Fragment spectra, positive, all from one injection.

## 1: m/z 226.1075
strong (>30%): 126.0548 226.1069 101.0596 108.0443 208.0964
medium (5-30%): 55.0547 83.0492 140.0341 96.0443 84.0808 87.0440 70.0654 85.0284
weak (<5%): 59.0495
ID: C11H16NO4+; most likely C11H15NO4 as [M+H]+. No structure assigned. Observed at 0.4 min.
Peak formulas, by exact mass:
- 226.1069 = C11H16NO4+ precursor
- 208.0964 = C11H14NO3+ (loss of H2O)
- 140.0341 = C6H6NO3+ (loss of C5H10O)
- 126.0548 = C6H8NO2+
- 108.0443 = C6H6NO+
- 101.0596 = C5H9O2+
- 96.0443 = C5H6NO+
- 87.0440 = C4H7O2+
- 85.0284 = C4H5O2+
- 84.0808 = C5H10N+
- 83.0492 = C5H7O+
- 70.0654 = C4H8N+
- 59.0495 = C3H7O+
- 55.0547 = C4H7+

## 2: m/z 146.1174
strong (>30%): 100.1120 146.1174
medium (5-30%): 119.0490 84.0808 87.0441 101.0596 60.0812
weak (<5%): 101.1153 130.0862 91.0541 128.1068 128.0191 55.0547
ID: The ion is C7H16NO2+. Observed at 0.3 min.
Peak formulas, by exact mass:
- 146.1174 = C7H16NO2+ precursor
- 101.0596 = C5H9O2+ (loss of C2H7N)
- 100.1120 = C6H14N+ (loss of CH2O2)
- 87.0441 = C4H7O2+ (loss of C3H9N)
- 84.0808 = C5H10N+ (loss of C2H6O2)
- 60.0812 = C3H10N+ (loss of C4H6O2)

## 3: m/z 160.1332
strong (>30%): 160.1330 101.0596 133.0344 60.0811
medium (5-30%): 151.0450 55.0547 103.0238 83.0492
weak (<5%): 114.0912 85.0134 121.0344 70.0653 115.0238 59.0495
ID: The ion is C8H18NO2+. Observed at 0.3 min.
Peak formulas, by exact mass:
- 160.1330 = C8H18NO2+ precursor
- 114.0912 = C6H12NO+ (loss of C2H6O)
- 101.0596 = C5H9O2+ (loss of C3H9N)
- 83.0492 = C5H7O+ (loss of C3H11NO)
- 70.0653 = C4H8N+ (loss of C4H10O2)
- 60.0811 = C3H10N+
- 59.0495 = C3H7O+
- 55.0547 = C4H7+

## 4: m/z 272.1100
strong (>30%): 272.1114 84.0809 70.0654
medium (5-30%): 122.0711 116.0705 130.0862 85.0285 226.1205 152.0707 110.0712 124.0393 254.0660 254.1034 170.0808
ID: The ion is C10H19NNaO6+. Another ion of the same compound would help confirm this. Observed at 0.3 min.
Peak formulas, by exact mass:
- 272.1114 = C10H19NNaO6+ precursor
- 170.0808 = C8H12NO3+
- 152.0707 = C8H10NO2+
- 130.0862 = C6H12NO2+
- 124.0393 = C6H6NO2+
- 116.0705 = C5H10NO2+
- 85.0285 = C4H5O2+
- 84.0809 = C5H10N+
- 70.0654 = C4H8N+

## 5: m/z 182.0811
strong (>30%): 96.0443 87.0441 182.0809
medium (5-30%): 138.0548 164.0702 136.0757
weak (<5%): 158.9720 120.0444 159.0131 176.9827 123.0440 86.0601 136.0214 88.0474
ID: The ion is C9H12NO3+. Observed at 0.3 min.
Peak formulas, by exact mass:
- 182.0809 = C9H12NO3+ precursor
- 164.0702 = C9H10NO2+ (loss of H2O)
- 138.0548 = C7H8NO2+ (loss of C2H4O)
- 136.0757 = C8H10NO+ (loss of CH2O2)
- 96.0443 = C5H6NO+ (loss of C4H6O2)
- 87.0441 = C4H7O2+ (loss of C5H5NO)

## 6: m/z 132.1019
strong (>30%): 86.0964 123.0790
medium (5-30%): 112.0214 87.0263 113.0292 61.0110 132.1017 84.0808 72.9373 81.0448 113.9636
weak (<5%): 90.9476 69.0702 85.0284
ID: C6H14NO2+; most likely C6H13NO2 as [M+H]+. No structure assigned. Observed at 0.4 min.
Peak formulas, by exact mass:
- 132.1017 = C6H14NO2+ precursor
- 86.0964 = C5H12N+ (loss of CH2O2)
- 84.0808 = C5H10N+ (loss of CH4O2)
- 69.0702 = C5H9+ (loss of CH5NO2)
Candidates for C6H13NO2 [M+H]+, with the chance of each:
- Leucine, CC(C)CC(N)C(=O)O, p=0.29
- Isoleucine, CCC(C)C(N)C(=O)O, p=0.13
- Norleucine, CCCCC(N)C(=O)O, p=0.03
- other, p=0.55

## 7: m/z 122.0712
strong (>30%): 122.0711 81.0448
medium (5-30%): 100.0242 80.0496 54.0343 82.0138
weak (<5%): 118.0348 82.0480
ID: The ion is C6H8N3+. Observed at 0.3 min.
Peak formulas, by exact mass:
- 122.0711 = C6H8N3+ precursor
- 81.0448 = C4H5N2+ (loss of C2H3N)
- 80.0496 = C5H6N+ (loss of CH2N2)
- 54.0343 = C3H4N+ (loss of C3H4N2)

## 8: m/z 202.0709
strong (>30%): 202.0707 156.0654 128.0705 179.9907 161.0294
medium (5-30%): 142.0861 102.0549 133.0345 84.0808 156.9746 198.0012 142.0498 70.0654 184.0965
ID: The ion is C8H12NO5+. Observed at 0.3 min.
Peak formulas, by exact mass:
- 202.0707 = C8H12NO5+ precursor
- 156.0654 = C7H10NO3+ (loss of CH2O2)
- 142.0498 = C6H8NO3+ (loss of C2H4O2)
- 128.0705 = C6H10NO2+ (loss of C2H2O3)
- 102.0549 = C4H8NO2+
- 84.0808 = C5H10N+
- 70.0654 = C4H8N+

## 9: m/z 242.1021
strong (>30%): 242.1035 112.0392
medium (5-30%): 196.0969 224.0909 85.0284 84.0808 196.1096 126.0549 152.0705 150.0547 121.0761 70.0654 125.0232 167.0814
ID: The ion is C11H16NO5+. Observed at 0.3 min.
Peak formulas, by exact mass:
- 242.1035 = C11H16NO5+ precursor
- 224.0909 = C11H14NO4+ (loss of H2O)
- 196.0969 = C10H14NO3+ (loss of CH2O2)
- 152.0705 = C8H10NO2+ (loss of C3H6O3)
- 150.0547 = C8H8NO2+ (loss of C3H8O3)
- 126.0549 = C6H8NO2+
- 125.0232 = C6H5O3+
- 112.0392 = C5H6NO2+
- 85.0284 = C4H5O2+
- 84.0808 = C5H10N+
- 70.0654 = C4H8N+

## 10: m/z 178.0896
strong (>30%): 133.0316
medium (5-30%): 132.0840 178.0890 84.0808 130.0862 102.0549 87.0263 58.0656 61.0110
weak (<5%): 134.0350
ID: C7H16NO2S+; most likely C7H15NO2S as [M+H]+. No structure assigned. Observed at 0.4 min.
Peak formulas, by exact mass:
- 178.0890 = C7H16NO2S+ precursor
- 133.0316 = C5H9O2S+ (loss of C2H7N)
- 132.0840 = C6H14NS+ (loss of CH2O2)
- 130.0862 = C6H12NO2+ (loss of CH4S)
- 102.0549 = C4H8NO2+ (loss of C3H8S)
- 87.0263 = C4H7S+ (loss of C3H9NO2)
- 84.0808 = C5H10N+ (loss of C2H6O2S)
- 61.0110 = C2H5S+
- 58.0656 = C3H8N+
Candidates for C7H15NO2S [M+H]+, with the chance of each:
- 2-(dimethylamino)-4-methylsulfanylbutanoic acid, CSCCC(C(=O)O)N(C)C, p=0.35
- 2-(ethylamino)-4-methylsulfanylbutanoic acid, CCNC(CCSC)C(=O)O, p=0.06
- other, p=0.59

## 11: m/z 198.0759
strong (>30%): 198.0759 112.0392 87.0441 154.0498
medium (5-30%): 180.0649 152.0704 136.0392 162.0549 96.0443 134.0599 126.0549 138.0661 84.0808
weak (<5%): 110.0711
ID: The ion is C9H12NO4+. Observed at 0.4 min.
Peak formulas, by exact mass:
- 198.0759 = C9H12NO4+ precursor
- 180.0649 = C9H10NO3+ (loss of H2O)
- 162.0549 = C9H8NO2+ (loss of 2 H2O)
- 154.0498 = C7H8NO3+ (loss of C2H4O)
- 152.0704 = C8H10NO2+ (loss of CH2O2)
- 136.0392 = C7H6NO2+ (loss of C2H6O2)
- 134.0599 = C8H8NO+ (loss of CH2O2 + H2O)
- 126.0549 = C6H8NO2+ (loss of C3H4O2)
- 112.0392 = C5H6NO2+ (loss of C4H6O2)
- 96.0443 = C5H6NO+
- 87.0441 = C4H7O2+
- 84.0808 = C5H10N+

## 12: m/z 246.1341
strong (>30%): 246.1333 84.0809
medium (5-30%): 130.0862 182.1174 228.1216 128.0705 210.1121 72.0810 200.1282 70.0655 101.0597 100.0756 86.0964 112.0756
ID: C11H20NO5+; most likely C11H19NO5 as [M+H]+. No structure assigned. Observed at 0.4 min.
Peak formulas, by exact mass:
- 246.1333 = C11H20NO5+ precursor
- 210.1121 = C11H16NO3+ (loss of 2 H2O)
- 200.1282 = C10H18NO3+ (loss of CH2O2)
- 182.1174 = C10H16NO2+ (loss of CH2O2 + H2O)
- 130.0862 = C6H12NO2+
- 128.0705 = C6H10NO2+
- 112.0756 = C6H10NO+
- 101.0597 = C5H9O2+
- 100.0756 = C5H10NO+
- 86.0964 = C5H12N+
- 84.0809 = C5H10N+
- 72.0810 = C4H10N+
- 70.0655 = C4H8N+

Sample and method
Species: Mus musculus
Mass spectrometer: Q Exactive
This injection: time: pre sleep deprivation; material: stool; treatment: MV; strain: C57BL/6N; method: C18 reverse phase, positive mode, Q Exactive; latitude and longitude as deposited: 42.06 N, 87.67 W; sleep: sleep deprivation; extract: methanol-water (1:1)
Study: ONR Primary - Stool
Repository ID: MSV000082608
